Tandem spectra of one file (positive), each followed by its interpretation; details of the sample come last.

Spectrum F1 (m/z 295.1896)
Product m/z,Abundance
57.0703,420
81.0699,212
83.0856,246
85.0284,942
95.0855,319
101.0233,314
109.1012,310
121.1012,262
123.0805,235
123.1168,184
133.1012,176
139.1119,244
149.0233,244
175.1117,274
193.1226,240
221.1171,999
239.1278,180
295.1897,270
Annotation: Peaks explained: 221.1171 C13H17O3+, 95.0855 C7H11+, 85.0284 C4H5O2+, 57.0703 C4H9+. Likely formula C17H26O4 ([M+H]+, ion C17H27O4+). Estimated probability 0.82. Retention time: 4.6 min.

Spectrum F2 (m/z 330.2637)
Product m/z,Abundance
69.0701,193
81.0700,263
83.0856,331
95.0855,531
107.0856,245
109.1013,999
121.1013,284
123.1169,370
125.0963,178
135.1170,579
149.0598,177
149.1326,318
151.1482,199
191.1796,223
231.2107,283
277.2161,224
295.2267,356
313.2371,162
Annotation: Main product ions: 295.2267 C18H31O3+, 135.1170 C10H15+, 109.1013 C8H13+, 95.0855 C7H11+. Likely formula C18H32O4 ([M+NH4]+, ion C18H36NO4+). Estimated probability 0.98. Retention time: 4.8 min.

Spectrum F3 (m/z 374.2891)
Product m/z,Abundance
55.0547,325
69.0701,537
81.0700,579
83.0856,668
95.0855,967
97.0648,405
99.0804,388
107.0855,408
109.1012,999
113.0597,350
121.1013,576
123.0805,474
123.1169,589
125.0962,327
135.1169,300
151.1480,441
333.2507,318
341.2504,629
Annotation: Peaks explained: 109.1012 C8H13+, 95.0855 C7H11+, 83.0856 C6H11+, 81.0700 C6H9+. Composition C20H40NO5+; not identified further. Estimated probability 0.96. Retention time: 4.6 min.

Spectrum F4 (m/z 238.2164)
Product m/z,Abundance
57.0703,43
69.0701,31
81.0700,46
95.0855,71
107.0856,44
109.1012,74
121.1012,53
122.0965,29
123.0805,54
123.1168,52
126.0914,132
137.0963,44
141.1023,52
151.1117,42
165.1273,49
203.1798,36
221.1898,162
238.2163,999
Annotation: Fragment formulas: 221.1898 C15H25O+, 165.1273 C11H17O+, 126.0914 C7H12NO+, 123.0805 C8H11O+, 109.1012 C8H13+, 95.0855 C7H11+. Composition C15H28NO+; not identified further. Estimated probability 0.98. Retention time: 4.7 min.

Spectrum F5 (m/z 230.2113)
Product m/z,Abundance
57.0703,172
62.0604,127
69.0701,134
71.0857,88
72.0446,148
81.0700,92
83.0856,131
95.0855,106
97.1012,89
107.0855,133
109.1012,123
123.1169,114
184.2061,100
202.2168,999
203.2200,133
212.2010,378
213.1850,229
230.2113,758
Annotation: Fragments: 213.1850 C13H25O2+, 212.2010 C13H26NO+, 202.2168 C12H28NO+, 72.0446 C3H6NO+, 69.0701 C5H9+, 57.0703 C4H9+. Likely formula C13H27NO2 ([M+H]+, ion C13H28NO2+). Estimated probability 0.72. Retention time: 4.7 min.

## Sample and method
Instrument: Q Exactive
This injection: run type: blank
Dataset: Mice GI lumen contents
